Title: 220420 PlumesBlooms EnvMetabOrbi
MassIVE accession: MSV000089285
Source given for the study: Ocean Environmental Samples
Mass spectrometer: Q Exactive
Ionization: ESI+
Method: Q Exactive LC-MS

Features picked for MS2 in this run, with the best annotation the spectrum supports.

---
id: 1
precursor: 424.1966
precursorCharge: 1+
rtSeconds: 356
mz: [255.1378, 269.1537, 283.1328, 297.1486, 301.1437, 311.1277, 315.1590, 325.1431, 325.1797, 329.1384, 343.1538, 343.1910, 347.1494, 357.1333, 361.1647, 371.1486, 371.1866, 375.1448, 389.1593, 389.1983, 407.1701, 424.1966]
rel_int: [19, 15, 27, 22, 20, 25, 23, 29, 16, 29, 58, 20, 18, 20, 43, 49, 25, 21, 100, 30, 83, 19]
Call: Likely formula C21H26O8 ([M+NH4]+, ion C21H30NO8+).
Annotated peaks: 255.1378: C17H19O2+ (C4H11NO6 lost); 269.1537: C18H21O2+ (C3H9NO6 lost); 283.1328: C18H19O3+ (C3H11NO5 lost); 297.1486: C19H21O3+ (C2H9NO5 lost); 301.1437: C18H21O4+ (C3H9NO4 lost); 311.1277: C19H19O4+ (C2H11NO4 lost); 315.1590: C19H23O4+ (C2H7NO4 lost); 325.1431: C20H21O4+ (CH9NO4 lost); 329.1384: C19H21O5+ (C2H9NO3 lost); 343.1538: C20H23O5+ (CH7NO3 lost); 347.1494: C19H23O6+ (C2H7NO2 lost); 357.1333: C20H21O6+ (CH9NO2 lost); 361.1647: C20H25O6+ (CH5NO2 lost); 371.1486: C21H23O6+ (2 H2O + NH3 lost); 375.1448: C20H23O7+ (CH7NO lost); 389.1593: C21H25O7+ (H2O + NH3 lost); 407.1701: C21H27O8+ (NH3 lost); 424.1966: precursor

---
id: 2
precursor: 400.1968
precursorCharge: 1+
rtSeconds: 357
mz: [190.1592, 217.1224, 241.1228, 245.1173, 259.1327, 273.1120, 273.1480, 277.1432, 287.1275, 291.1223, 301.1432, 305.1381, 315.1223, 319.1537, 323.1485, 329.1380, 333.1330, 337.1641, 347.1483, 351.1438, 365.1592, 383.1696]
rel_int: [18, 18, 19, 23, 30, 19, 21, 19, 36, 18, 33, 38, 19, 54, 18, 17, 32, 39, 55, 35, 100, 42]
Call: Likely formula C19H26O8 ([M+NH4]+, ion C19H30NO8+).
Annotated peaks: 190.1592: C13H20N+; 217.1224: C14H17O2+ (C5H13NO6 lost); 241.1228: C16H17O2+ (C3H13NO6 lost); 259.1327: C16H19O3+ (C3H11NO5 lost); 273.1120: C16H17O4+ (C3H13NO4 lost); 273.1480: C17H21O3+ (C2H9NO5 lost); 277.1432: C16H21O4+ (C3H9NO4 lost); 287.1275: C17H19O4+ (C2H11NO4 lost); 291.1223: C16H19O5+ (C3H11NO3 lost); 301.1432: C18H21O4+ (CH9NO4 lost); 305.1381: C17H21O5+ (C2H9NO3 lost); 315.1223: C18H19O5+ (CH11NO3 lost); 319.1537: C18H23O5+ (CH7NO3 lost); 323.1485: C17H23O6+ (C2H7NO2 lost); 329.1380: C19H21O5+ (H9NO3 lost); 333.1330: C18H21O6+ (CH9NO2 lost); 337.1641: C18H25O6+ (CH5NO2 lost); 347.1483: C19H23O6+ (2 H2O + NH3 lost); 351.1438: C18H23O7+ (CH7NO lost); 365.1592: C19H25O7+ (H2O + NH3 lost); 383.1696: C19H27O8+ (NH3 lost)

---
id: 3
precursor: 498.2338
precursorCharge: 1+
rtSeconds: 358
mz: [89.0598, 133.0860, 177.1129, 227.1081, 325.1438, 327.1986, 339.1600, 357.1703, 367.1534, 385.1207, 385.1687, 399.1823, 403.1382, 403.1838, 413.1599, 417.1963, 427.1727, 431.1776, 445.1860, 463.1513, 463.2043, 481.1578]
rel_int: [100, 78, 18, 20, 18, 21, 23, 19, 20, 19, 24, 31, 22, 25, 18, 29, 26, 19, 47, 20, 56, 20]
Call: The ion is C24H36NO10+.
Annotated peaks: 89.0598: C4H9O2+; 133.0860: C6H13O3+; 177.1129: C8H17O4+; 339.1600: C21H23O4+ (C3H13NO6 lost); 357.1703: C21H25O5+ (C3H11NO5 lost); 367.1534: C22H23O5+ (C2H13NO5 lost); 403.1382: C21H23O8+ (C3H13NO2 lost); 403.1838: C18H29NO9+•; 413.1599: C23H25O7+ (CH11NO3 lost); 445.1860: C24H29O8+ (2 H2O + NH3 lost)

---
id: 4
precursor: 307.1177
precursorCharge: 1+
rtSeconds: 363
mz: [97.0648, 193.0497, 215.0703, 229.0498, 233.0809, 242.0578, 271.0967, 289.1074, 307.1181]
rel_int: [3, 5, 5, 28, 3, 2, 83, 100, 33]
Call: The ion is C16H19O6+.
Annotated peaks: 193.0497: C10H9O4+ (C6H10O2 lost); 215.0703: C13H11O3+ (C3H8O3 lost); 229.0498: C13H9O4+ (C3H10O2 lost); 271.0967: C16H15O4+ (2 H2O lost); 289.1074: C16H17O5+ (H2O lost); 307.1181: precursor

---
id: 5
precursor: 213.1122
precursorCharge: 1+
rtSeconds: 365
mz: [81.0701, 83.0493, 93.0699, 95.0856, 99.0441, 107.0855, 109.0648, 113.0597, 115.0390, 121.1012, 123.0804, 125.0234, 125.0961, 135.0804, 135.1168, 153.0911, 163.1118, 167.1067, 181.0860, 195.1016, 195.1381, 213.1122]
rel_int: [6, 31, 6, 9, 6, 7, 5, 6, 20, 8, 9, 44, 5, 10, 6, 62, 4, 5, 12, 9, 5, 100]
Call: The ion is C11H17O4+.
Annotated peaks: 81.0701: C6H9+ (C5H8O4 lost); 83.0493: C5H7O+ (C6H10O3 lost); 93.0699: C7H9+ (C4H8O4 lost); 95.0856: C7H11+ (C4H6O4 lost); 99.0441: C5H7O2+ (C6H10O2 lost); 107.0855: C8H11+ (C3H6O4 lost); 109.0648: C7H9O+ (C4H8O3 lost); 113.0597: C6H9O2+ (C5H8O2 lost); 115.0390: C5H7O3+ (C6H10O lost); 121.1012: C9H13+ (C2H4O4 lost); 123.0804: C8H11O+ (C3H6O3 lost); 125.0234: C6H5O3+ (C5H12O lost); 125.0961: C8H13O+ (C3H4O3 lost); 135.0804: C9H11O+ (C2H6O3 lost); 135.1168: C10H15+ (CH2O4 lost); 153.0911: C9H13O2+ (C2H4O2 lost); 167.1067: C10H15O2+ (CH2O2 lost); 181.0860: C10H13O3+ (CH4O lost); 195.1016: C11H15O3+ (H2O lost); 213.1122: precursor

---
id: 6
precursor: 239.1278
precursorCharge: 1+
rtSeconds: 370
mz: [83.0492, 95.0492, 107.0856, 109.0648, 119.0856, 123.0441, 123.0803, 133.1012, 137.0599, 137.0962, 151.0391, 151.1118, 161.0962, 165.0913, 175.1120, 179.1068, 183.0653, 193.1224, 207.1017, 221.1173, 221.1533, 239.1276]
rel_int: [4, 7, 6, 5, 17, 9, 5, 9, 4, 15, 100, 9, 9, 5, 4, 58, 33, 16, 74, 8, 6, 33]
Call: Likely formula C13H18O4 ([M+H]+, ion C13H19O4+).
Annotated peaks: 83.0492: C5H7O+ (C8H12O3 lost); 95.0492: C6H7O+ (C7H12O3 lost); 107.0856: C8H11+ (C5H8O4 lost); 109.0648: C7H9O+ (C6H10O3 lost); 119.0856: C9H11+ (C4H8O4 lost); 123.0441: C7H7O2+ (C6H12O2 lost); 123.0803: C8H11O+ (C5H8O3 lost); 133.1012: C10H13+ (C3H6O4 lost); 137.0599: C8H9O2+ (C5H10O2 lost); 137.0962: C9H13O+ (C4H6O3 lost); 151.0391: C8H7O3+ (C5H12O lost); 151.1118: C10H15O+ (C3H4O3 lost); 161.0962: C11H13O+ (C2H6O3 lost); 165.0913: C10H13O2+ (C3H6O2 lost); 175.1120: C12H15O+ (CH2O2 + H2O lost); 179.1068: C11H15O2+ (C2H4O2 lost); 183.0653: C9H11O4+ (C4H8 lost); 193.1224: C12H17O2+ (CH2O2 lost); 207.1017: C12H15O3+ (CH4O lost); 221.1173: C13H17O3+ (H2O lost); 239.1276: precursor

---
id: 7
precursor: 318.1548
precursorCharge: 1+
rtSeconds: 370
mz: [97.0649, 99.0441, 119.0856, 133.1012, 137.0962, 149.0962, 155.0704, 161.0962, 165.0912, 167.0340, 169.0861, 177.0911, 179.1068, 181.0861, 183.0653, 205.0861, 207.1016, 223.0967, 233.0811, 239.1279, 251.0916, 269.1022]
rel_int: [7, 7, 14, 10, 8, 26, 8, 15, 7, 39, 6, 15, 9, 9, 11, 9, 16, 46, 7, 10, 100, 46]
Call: Likely formula C14H20O7 ([M+NH4]+, ion C14H24NO7+).
Annotated peaks: 97.0649: C6H9O+; 99.0441: C5H7O2+; 119.0856: C9H11+ (C5H13NO7 lost); 133.1012: C10H13+ (C4H11NO7 lost); 137.0962: C9H13O+ (C5H11NO6 lost); 149.0962: C10H13O+ (C4H11NO6 lost); 155.0704: C8H11O3+ (C6H13NO4 lost); 161.0962: C11H13O+ (C3H11NO6 lost); 165.0912: C10H13O2+ (C4H11NO5 lost); 167.0340: C8H7O4+ (C6H17NO3 lost); 169.0861: C9H13O3+ (C5H11NO4 lost); 177.0911: C11H13O2+ (C3H11NO5 lost); 179.1068: C11H15O2+ (C3H9NO5 lost); 181.0861: C10H13O3+ (C4H11NO4 lost); 183.0653: C9H11O4+ (C5H13NO3 lost); 205.0861: C12H13O3+ (C2H11NO4 lost); 207.1016: C12H15O3+ (C2H9NO4 lost); 223.0967: C12H15O4+ (C2H9NO3 lost); 233.0811: C13H13O4+ (CH11NO3 lost); 239.1279: C13H19O4+ (CH5NO3 lost); 251.0916: C13H15O5+ (CH9NO2 lost); 269.1022: C13H17O6+ (CH7NO lost)

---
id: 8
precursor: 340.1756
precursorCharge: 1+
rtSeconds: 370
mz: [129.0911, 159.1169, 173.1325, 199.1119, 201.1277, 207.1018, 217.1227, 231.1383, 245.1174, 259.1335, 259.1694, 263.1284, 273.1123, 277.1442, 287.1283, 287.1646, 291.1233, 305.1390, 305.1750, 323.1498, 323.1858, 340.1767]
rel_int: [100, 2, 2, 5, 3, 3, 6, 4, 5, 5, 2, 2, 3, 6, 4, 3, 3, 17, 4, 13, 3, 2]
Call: Likely formula C17H22O6 ([M+NH4]+, ion C17H26NO6+).
Annotated peaks: 129.0911: C7H13O2+; 199.1119: C14H15O+ (C3H11NO5 lost); 217.1227: C14H17O2+ (C3H9NO4 lost); 245.1174: C15H17O3+ (C2H9NO3 lost); 259.1335: C16H19O3+ (CH7NO3 lost); 277.1442: C16H21O4+ (CH5NO2 lost); 305.1390: C17H21O5+ (H2O + NH3 lost); 323.1498: C17H23O6+ (NH3 lost); 340.1767: precursor

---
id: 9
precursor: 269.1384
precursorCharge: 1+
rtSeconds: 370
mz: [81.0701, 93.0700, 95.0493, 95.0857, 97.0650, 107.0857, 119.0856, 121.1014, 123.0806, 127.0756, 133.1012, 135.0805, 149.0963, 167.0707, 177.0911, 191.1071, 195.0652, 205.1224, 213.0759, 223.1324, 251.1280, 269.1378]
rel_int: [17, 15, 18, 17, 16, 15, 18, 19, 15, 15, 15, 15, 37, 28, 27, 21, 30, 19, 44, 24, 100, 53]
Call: The ion is C14H21O5+.
Annotated peaks: 81.0701: C6H9+ (C8H12O5 lost); 93.0700: C7H9+ (C7H12O5 lost); 95.0493: C6H7O+ (C8H14O4 lost); 95.0857: C7H11+ (C7H10O5 lost); 97.0650: C6H9O+ (C8H12O4 lost); 107.0857: C8H11+ (C6H10O5 lost); 119.0856: C9H11+ (C5H10O5 lost); 121.1014: C9H13+ (C5H8O5 lost); 123.0806: C8H11O+ (C6H10O4 lost); 127.0756: C7H11O2+ (C7H10O3 lost); 133.1012: C10H13+ (C4H8O5 lost); 135.0805: C9H11O+ (C5H10O4 lost); 149.0963: C10H13O+ (C4H8O4 lost); 167.0707: C9H11O3+ (C5H10O2 lost); 177.0911: C11H13O2+ (C3H8O3 lost); 191.1071: C12H15O2+ (C2H6O3 lost); 195.0652: C10H11O4+ (C4H10O lost); 205.1224: C13H17O2+ (CH2O2 + H2O lost); 213.0759: C10H13O5+ (C4H8 lost); 223.1324: C13H19O3+ (CH2O2 lost); 251.1280: C14H19O4+ (H2O lost); 269.1378: precursor

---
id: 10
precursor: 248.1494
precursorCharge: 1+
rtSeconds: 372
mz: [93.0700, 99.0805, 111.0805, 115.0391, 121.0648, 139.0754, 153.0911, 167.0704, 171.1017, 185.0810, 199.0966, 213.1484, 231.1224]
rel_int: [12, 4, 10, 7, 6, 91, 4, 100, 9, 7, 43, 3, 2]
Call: The ion is C11H22NO5+.
Annotated peaks: 93.0700: C7H9+ (C4H13NO5 lost); 99.0805: C6H11O+ (C5H11NO4 lost); 111.0805: C7H11O+ (C4H11NO4 lost); 115.0391: C5H7O3+ (C6H15NO2 lost); 121.0648: C8H9O+ (C3H13NO4 lost); 139.0754: C8H11O2+ (C3H11NO3 lost); 153.0911: C9H13O2+ (C2H9NO3 lost); 167.0704: C9H11O3+ (C2H11NO2 lost); 171.1017: C9H15O3+ (C2H7NO2 lost); 185.0810: C9H13O4+ (C2H9NO lost); 199.0966: C10H15O4+ (CH7NO lost)

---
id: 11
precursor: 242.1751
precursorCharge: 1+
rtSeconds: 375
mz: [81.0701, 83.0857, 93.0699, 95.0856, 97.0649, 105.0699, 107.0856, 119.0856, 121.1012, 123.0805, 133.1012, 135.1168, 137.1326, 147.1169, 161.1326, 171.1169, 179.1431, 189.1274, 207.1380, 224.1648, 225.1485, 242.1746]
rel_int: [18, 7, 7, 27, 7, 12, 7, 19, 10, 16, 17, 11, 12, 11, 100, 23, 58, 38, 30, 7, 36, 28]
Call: The ion is C13H24NO3+.
Annotated peaks: 81.0701: C6H9+ (C7H15NO3 lost); 83.0857: C6H11+ (C7H13NO3 lost); 93.0699: C7H9+ (C6H15NO3 lost); 95.0856: C7H11+ (C6H13NO3 lost); 97.0649: C6H9O+ (C7H15NO2 lost); 105.0699: C8H9+ (C5H15NO3 lost); 107.0856: C8H11+ (C5H13NO3 lost); 119.0856: C9H11+ (C4H13NO3 lost); 121.1012: C9H13+ (C4H11NO3 lost); 123.0805: C8H11O+ (C5H13NO2 lost); 133.1012: C10H13+ (C3H11NO3 lost); 135.1168: C10H15+ (C3H9NO3 lost); 137.1326: C10H17+ (C3H7NO3 lost); 147.1169: C11H15+ (C2H9NO3 lost); 161.1326: C12H17+ (CH7NO3 lost); 171.1169: C13H15+ (H9NO3 lost); 179.1431: C12H19O+ (CH5NO2 lost); 189.1274: C13H17O+ (2 H2O + NH3 lost); 207.1380: C13H19O2+ (H2O + NH3 lost); 224.1648: C13H22NO2+ (H2O lost); 225.1485: C13H21O3+ (NH3 lost); 242.1746: precursor

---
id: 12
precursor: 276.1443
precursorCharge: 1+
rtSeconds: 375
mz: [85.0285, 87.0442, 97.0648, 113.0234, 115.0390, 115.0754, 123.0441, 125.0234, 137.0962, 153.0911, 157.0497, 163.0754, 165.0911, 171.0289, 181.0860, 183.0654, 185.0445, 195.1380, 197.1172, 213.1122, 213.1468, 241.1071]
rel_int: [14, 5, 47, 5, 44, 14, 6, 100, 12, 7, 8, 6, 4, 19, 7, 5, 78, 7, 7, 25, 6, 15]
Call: Likely formula C12H18O6 ([M+NH4]+, ion C12H22NO6+).
Annotated peaks: 85.0285: C4H5O2+ (C8H17NO4 lost); 87.0442: C4H7O2+ (C8H15NO4 lost); 97.0648: C6H9O+ (C6H13NO5 lost); 113.0234: C5H5O3+ (C7H17NO3 lost); 115.0390: C5H7O3+ (C7H15NO3 lost); 115.0754: C6H11O2+ (C6H11NO4 lost); 123.0441: C7H7O2+ (C5H15NO4 lost); 125.0234: C6H5O3+ (C6H17NO3 lost); 137.0962: C9H13O+ (C3H9NO5 lost); 153.0911: C9H13O2+ (C3H9NO4 lost); 157.0497: C7H9O4+ (C5H13NO2 lost); 163.0754: C10H11O2+ (C2H11NO4 lost); 165.0911: C10H13O2+ (C2H9NO4 lost); 181.0860: C10H13O3+ (C2H9NO3 lost); 183.0654: C9H11O4+ (C3H11NO2 lost); 197.1172: C11H17O3+ (CH5NO3 lost); 213.1122: C11H17O4+ (CH5NO2 lost); 241.1071: C12H17O5+ (H2O + NH3 lost)

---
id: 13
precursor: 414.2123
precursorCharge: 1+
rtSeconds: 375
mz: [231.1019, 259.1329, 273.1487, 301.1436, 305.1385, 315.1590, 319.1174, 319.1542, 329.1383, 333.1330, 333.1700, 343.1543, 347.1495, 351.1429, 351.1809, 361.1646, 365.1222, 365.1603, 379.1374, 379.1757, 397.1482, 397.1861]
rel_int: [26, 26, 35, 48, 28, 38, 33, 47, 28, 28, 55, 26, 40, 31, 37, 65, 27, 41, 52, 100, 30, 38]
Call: Likely formula C20H28O8 ([M+NH4]+, ion C20H32NO8+).
Annotated peaks: 273.1487: C17H21O3+ (C3H11NO5 lost); 301.1436: C18H21O4+ (C2H11NO4 lost); 305.1385: C17H21O5+ (C3H11NO3 lost); 315.1590: C19H23O4+ (CH9NO4 lost); 319.1174: C17H19O6+ (C3H13NO2 lost); 319.1542: C18H23O5+ (C2H9NO3 lost); 329.1383: C19H21O5+ (CH11NO3 lost); 333.1330: C18H21O6+ (C2H11NO2 lost); 333.1700: C19H25O5+ (CH7NO3 lost); 343.1543: C20H23O5+ (H9NO3 lost); 347.1495: C19H23O6+ (CH9NO2 lost); 351.1809: C19H27O6+ (CH5NO2 lost); 361.1646: C20H25O6+ (2 H2O + NH3 lost); 365.1603: C19H25O7+ (CH7NO lost); 379.1757: C20H27O7+ (H2O + NH3 lost); 397.1861: C20H29O8+ (NH3 lost)

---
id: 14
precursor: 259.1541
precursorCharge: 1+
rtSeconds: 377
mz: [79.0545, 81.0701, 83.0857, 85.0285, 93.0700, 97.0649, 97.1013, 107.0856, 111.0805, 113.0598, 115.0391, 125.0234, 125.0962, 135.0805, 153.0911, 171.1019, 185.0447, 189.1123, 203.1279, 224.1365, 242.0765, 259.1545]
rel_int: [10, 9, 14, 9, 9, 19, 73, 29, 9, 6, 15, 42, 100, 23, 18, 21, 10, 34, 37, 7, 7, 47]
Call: The ion is C13H23O5+.
Annotated peaks: 79.0545: C6H7+ (C7H16O5 lost); 81.0701: C6H9+ (C7H14O5 lost); 83.0857: C6H11+ (C7H12O5 lost); 85.0285: C4H5O2+ (C9H18O3 lost); 93.0700: C7H9+ (C6H14O5 lost); 97.0649: C6H9O+ (C7H14O4 lost); 97.1013: C7H13+ (C6H10O5 lost); 107.0856: C8H11+ (C5H12O5 lost); 111.0805: C7H11O+ (C6H12O4 lost); 113.0598: C6H9O2+ (C7H14O3 lost); 115.0391: C5H7O3+ (C8H16O2 lost); 125.0234: C6H5O3+ (C7H18O2 lost); 125.0962: C8H13O+ (C5H10O4 lost); 135.0805: C9H11O+ (C4H12O4 lost); 153.0911: C9H13O2+ (C4H10O3 lost); 171.1019: C9H15O3+ (C4H8O2 lost); 189.1123: C9H17O4+ (C4H6O lost); 203.1279: C10H19O4+ (C3H4O lost); 259.1545: precursor

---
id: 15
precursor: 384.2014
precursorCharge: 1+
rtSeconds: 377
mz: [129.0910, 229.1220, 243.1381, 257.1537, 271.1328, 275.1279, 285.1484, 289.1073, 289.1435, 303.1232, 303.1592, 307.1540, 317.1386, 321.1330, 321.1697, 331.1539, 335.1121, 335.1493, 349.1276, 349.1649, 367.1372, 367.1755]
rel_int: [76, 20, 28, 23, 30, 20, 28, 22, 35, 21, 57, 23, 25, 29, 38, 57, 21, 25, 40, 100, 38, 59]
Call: Likely formula C19H26O7 ([M+NH4]+, ion C19H30NO7+).
Annotated peaks: 129.0910: C7H13O2+; 243.1381: C16H19O2+ (C3H11NO5 lost); 257.1537: C17H21O2+ (C2H9NO5 lost); 271.1328: C17H19O3+ (C2H11NO4 lost); 275.1279: C16H19O4+ (C3H11NO3 lost); 285.1484: C18H21O3+ (CH9NO4 lost); 289.1073: C16H17O5+ (C3H13NO2 lost); 289.1435: C17H21O4+ (C2H9NO3 lost); 303.1232: C17H19O5+ (C2H11NO2 lost); 303.1592: C18H23O4+ (CH7NO3 lost); 307.1540: C17H23O5+ (C2H7NO2 lost); 317.1386: C18H21O5+ (CH9NO2 lost); 321.1330: C17H21O6+ (C2H9NO lost); 321.1697: C18H25O5+ (CH5NO2 lost); 331.1539: C19H23O5+ (2 H2O + NH3 lost); 335.1493: C18H23O6+ (CH7NO lost); 349.1649: C19H25O6+ (H2O + NH3 lost); 367.1755: C19H27O7+ (NH3 lost)

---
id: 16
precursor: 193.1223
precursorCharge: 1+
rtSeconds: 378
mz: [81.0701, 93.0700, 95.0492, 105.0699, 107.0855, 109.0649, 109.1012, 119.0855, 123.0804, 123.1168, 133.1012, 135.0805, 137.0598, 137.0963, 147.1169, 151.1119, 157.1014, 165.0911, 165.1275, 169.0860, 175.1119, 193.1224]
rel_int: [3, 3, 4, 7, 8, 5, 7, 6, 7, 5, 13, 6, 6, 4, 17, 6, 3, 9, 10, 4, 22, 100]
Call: The ion is C12H17O2+.
Annotated peaks: 81.0701: C6H9+ (C6H8O2 lost); 93.0700: C7H9+ (C5H8O2 lost); 95.0492: C6H7O+ (C6H10O lost); 105.0699: C8H9+ (C4H8O2 lost); 107.0855: C8H11+ (C4H6O2 lost); 109.0649: C7H9O+ (C5H8O lost); 109.1012: C8H13+ (C4H4O2 lost); 119.0855: C9H11+ (C3H6O2 lost); 123.0804: C8H11O+ (C4H6O lost); 123.1168: C9H15+ (C3H2O2 lost); 133.1012: C10H13+ (C2H4O2 lost); 135.0805: C9H11O+ (C3H6O lost); 137.0598: C8H9O2+ (C4H8 lost); 137.0963: C9H13O+ (C3H4O lost); 147.1169: C11H15+ (CH2O2 lost); 151.1119: C10H15O+ (C2H2O lost); 157.1014: C12H13+ (2 H2O lost); 165.0911: C10H13O2+ (C2H4 lost); 165.1275: C11H17O+ (CO lost); 175.1119: C12H15O+ (H2O lost); 193.1224: precursor

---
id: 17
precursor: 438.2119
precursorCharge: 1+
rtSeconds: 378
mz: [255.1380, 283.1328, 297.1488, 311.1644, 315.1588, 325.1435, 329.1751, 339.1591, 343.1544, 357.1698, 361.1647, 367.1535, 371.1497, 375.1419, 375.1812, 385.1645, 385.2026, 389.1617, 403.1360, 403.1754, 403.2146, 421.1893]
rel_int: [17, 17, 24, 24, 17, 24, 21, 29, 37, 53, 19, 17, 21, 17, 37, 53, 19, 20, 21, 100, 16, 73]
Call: Likely formula C22H28O8 ([M+NH4]+, ion C22H32NO8+).
Annotated peaks: 255.1380: C17H19O2+ (C5H13NO6 lost); 297.1488: C19H21O3+ (C3H11NO5 lost); 311.1644: C20H23O3+ (C2H9NO5 lost); 315.1588: C19H23O4+ (C3H9NO4 lost); 325.1435: C20H21O4+ (C2H11NO4 lost); 329.1751: C20H25O4+ (C2H7NO4 lost); 339.1591: C21H23O4+ (CH9NO4 lost); 343.1544: C20H23O5+ (C2H9NO3 lost); 357.1698: C21H25O5+ (CH7NO3 lost); 361.1647: C20H25O6+ (C2H7NO2 lost); 367.1535: C22H23O5+ (H9NO3 lost); 371.1497: C21H23O6+ (CH9NO2 lost); 375.1812: C21H27O6+ (CH5NO2 lost); 385.1645: C22H25O6+ (2 H2O + NH3 lost); 403.1754: C22H27O7+ (H2O + NH3 lost)

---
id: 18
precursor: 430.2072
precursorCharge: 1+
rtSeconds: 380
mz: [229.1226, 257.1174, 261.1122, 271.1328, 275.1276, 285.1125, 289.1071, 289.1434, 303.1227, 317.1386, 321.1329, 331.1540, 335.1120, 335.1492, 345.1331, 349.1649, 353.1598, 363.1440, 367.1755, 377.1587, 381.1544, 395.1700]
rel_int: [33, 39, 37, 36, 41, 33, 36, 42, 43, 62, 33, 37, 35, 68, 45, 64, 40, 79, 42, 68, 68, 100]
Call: Likely formula C20H28O9 ([M+NH4]+, ion C20H32NO9+).
Annotated peaks: 229.1226: C15H17O2+; 271.1328: C17H19O3+ (C3H13NO6 lost); 285.1125: C17H17O4+ (C3H15NO5 lost); 289.1434: C17H21O4+ (C3H11NO5 lost); 303.1227: C17H19O5+ (C3H13NO4 lost); 317.1386: C18H21O5+ (C2H11NO4 lost); 321.1329: C17H21O6+ (C3H11NO3 lost); 331.1540: C19H23O5+ (CH9NO4 lost); 335.1120: C17H19O7+ (C3H13NO2 lost); 335.1492: C18H23O6+ (C2H9NO3 lost); 345.1331: C19H21O6+ (CH11NO3 lost); 349.1649: C19H25O6+ (CH7NO3 lost); 353.1598: C18H25O7+ (C2H7NO2 lost); 363.1440: C19H23O7+ (CH9NO2 lost); 367.1755: C19H27O7+ (CH5NO2 lost); 377.1587: C20H25O7+ (2 H2O + NH3 lost); 381.1544: C19H25O8+ (CH7NO lost); 395.1700: C20H27O8+ (H2O + NH3 lost)

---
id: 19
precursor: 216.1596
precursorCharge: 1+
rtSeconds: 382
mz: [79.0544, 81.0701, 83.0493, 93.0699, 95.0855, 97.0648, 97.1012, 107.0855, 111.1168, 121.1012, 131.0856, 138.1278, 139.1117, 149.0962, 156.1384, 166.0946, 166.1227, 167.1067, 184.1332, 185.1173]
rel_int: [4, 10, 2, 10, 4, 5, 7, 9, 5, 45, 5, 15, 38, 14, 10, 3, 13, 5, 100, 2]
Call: Likely formula C11H21NO3 ([M+H]+, ion C11H22NO3+).
Annotated peaks: 81.0701: C6H9+ (C5H13NO3 lost); 93.0699: C7H9+ (C4H13NO3 lost); 95.0855: C7H11+ (C4H11NO3 lost); 97.0648: C6H9O+ (C5H13NO2 lost); 97.1012: C7H13+ (C4H9NO3 lost); 107.0855: C8H11+ (C3H11NO3 lost); 111.1168: C8H15+ (C3H7NO3 lost); 121.1012: C9H13+ (C2H9NO3 lost); 131.0856: C10H11+ (CH11NO3 lost); 138.1278: C9H16N+ (C2H6O3 lost); 139.1117: C9H15O+ (C2H7NO2 lost); 149.0962: C10H13O+ (CH9NO2 lost); 156.1384: C9H18NO+ (C2H4O2 lost); 166.1227: C10H16NO+ (CH6O2 lost); 167.1067: C10H15O2+ (CH7NO lost); 184.1332: C10H18NO2+ (CH4O lost)

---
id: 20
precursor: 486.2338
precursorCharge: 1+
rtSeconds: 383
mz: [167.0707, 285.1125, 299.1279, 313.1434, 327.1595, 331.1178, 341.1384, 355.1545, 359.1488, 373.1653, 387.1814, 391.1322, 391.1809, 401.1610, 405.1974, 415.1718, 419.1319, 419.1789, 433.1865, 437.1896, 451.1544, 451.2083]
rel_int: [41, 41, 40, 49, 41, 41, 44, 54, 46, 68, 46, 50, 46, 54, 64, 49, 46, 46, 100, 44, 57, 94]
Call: The ion is C23H36NO10+.
Annotated peaks: 167.0707: C9H11O3+; 327.1595: C20H23O4+ (C3H13NO6 lost); 341.1384: C20H21O5+ (C3H15NO5 lost); 355.1545: C21H23O5+ (C2H13NO5 lost); 359.1488: C20H23O6+ (C3H13NO4 lost); 373.1653: C21H25O6+ (C2H11NO4 lost); 387.1814: C22H27O6+ (CH9NO4 lost); 401.1610: C22H25O7+ (CH11NO3 lost); 419.1789: C18H29NO10+•; 433.1865: C23H29O8+ (2 H2O + NH3 lost)

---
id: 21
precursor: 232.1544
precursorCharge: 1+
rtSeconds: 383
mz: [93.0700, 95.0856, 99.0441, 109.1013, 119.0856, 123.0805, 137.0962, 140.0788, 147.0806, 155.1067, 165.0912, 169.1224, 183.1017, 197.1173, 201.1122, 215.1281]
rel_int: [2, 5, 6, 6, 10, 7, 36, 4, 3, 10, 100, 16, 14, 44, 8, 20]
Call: The ion is C11H22NO4+.
Annotated peaks: 95.0856: C7H11+ (C4H11NO4 lost); 99.0441: C5H7O2+ (C6H15NO2 lost); 109.1013: C8H13+ (C3H9NO4 lost); 119.0856: C9H11+ (C2H11NO4 lost); 123.0805: C8H11O+ (C3H11NO3 lost); 137.0962: C9H13O+ (C2H9NO3 lost); 155.1067: C9H15O2+ (C2H7NO2 lost); 165.0912: C10H13O2+ (CH9NO2 lost); 169.1224: C10H17O2+ (CH5NO2 lost); 183.1017: C10H15O3+ (CH7NO lost); 197.1173: C11H17O3+ (H2O + NH3 lost); 201.1122: C10H17O4+ (CH5N lost); 215.1281: C11H19O4+ (NH3 lost)

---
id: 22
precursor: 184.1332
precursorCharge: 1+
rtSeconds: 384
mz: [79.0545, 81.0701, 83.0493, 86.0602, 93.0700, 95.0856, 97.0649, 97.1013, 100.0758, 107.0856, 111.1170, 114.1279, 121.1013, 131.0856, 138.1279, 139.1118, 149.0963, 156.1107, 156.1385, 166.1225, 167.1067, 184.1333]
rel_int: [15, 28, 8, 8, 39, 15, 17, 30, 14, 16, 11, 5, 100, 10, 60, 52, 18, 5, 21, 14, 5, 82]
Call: Level 3: related to the [M+H-H2O]+ ion of Sebacic acid, O=C(O)CCCCCCCCC(=O)O, with +HN -O (-0.9840 Da). Ion formula C10H18NO2+. The link is tentative. Possibly an in-source product of 19.
Annotated peaks: 79.0545: C6H7+ (C4H11NO2 lost); 81.0701: C6H9+ (C4H9NO2 lost); 83.0493: C5H7O+ (C5H11NO lost); 93.0700: C7H9+ (C3H9NO2 lost); 95.0856: C7H11+ (C3H7NO2 lost); 97.0649: C6H9O+ (C4H9NO lost); 97.1013: C7H13+ (C3H5NO2 lost); 107.0856: C8H11+ (C2H7NO2 lost); 111.1170: C8H15+ (C2H3NO2 lost); 121.1013: C9H13+ (CH5NO2 lost); 131.0856: C10H11+ (2 H2O + NH3 lost); 138.1279: C9H16N+ (CH2O2 lost); 139.1118: C9H15O+ (CH3NO lost); 149.0963: C10H13O+ (H2O + NH3 lost); 156.1385: C9H18NO+ (CO lost); 166.1225: C10H16NO+ (H2O lost); 167.1067: C10H15O2+ (NH3 lost); 184.1333: precursor

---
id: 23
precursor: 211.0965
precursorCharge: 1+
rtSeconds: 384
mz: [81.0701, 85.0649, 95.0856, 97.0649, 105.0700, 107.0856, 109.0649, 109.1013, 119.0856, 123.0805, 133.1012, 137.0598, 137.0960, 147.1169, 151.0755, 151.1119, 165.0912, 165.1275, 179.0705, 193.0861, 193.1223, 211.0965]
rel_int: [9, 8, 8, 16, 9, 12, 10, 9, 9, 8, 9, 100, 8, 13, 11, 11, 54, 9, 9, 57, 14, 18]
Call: The ion is C11H15O4+.
Annotated peaks: 81.0701: C6H9+ (C5H6O4 lost); 85.0649: C5H9O+ (C6H6O3 lost); 95.0856: C7H11+ (C4H4O4 lost); 97.0649: C6H9O+ (C5H6O3 lost); 105.0700: C8H9+ (C3H6O4 lost); 107.0856: C8H11+ (C3H4O4 lost); 109.0649: C7H9O+ (C4H6O3 lost); 109.1013: C8H13+ (C3H2O4 lost); 119.0856: C9H11+ (C2H4O4 lost); 123.0805: C8H11O+ (C3H4O3 lost); 133.1012: C10H13+ (CH2O4 lost); 137.0598: C8H9O2+ (C3H6O2 lost); 137.0960: C9H13O+ (C2H2O3 lost); 151.0755: C9H11O2+ (C2H4O2 lost); 165.0912: C10H13O2+ (CH2O2 lost); 179.0705: C10H11O3+ (CH4O lost); 193.0861: C11H13O3+ (H2O lost); 211.0965: precursor

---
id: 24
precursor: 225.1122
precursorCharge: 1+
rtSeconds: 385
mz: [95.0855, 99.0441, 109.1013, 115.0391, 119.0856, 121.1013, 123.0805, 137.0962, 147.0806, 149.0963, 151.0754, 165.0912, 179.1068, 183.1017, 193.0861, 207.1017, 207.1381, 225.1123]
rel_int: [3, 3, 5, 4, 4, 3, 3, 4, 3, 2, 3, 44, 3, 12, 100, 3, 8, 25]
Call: The ion is C12H17O4+.
Annotated peaks: 109.1013: C8H13+ (C4H4O4 lost); 119.0856: C9H11+ (C3H6O4 lost); 137.0962: C9H13O+ (C3H4O3 lost); 165.0912: C10H13O2+ (C2H4O2 lost); 183.1017: C10H15O3+ (C2H2O lost); 193.0861: C11H13O3+ (CH4O lost); 225.1123: precursor

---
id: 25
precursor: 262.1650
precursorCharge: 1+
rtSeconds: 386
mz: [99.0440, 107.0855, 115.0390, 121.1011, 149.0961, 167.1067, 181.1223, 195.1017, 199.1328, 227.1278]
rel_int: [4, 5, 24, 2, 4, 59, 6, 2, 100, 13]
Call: The ion is C12H24NO5+.
Annotated peaks: 99.0440: C5H7O2+ (C7H17NO3 lost); 107.0855: C8H11+ (C4H13NO5 lost); 115.0390: C5H7O3+ (C7H17NO2 lost); 149.0961: C10H13O+ (C2H11NO4 lost); 167.1067: C10H15O2+ (C2H9NO3 lost); 181.1223: C11H17O2+ (CH7NO3 lost); 199.1328: C11H19O3+ (CH5NO2 lost); 227.1278: C12H19O4+ (H2O + NH3 lost)
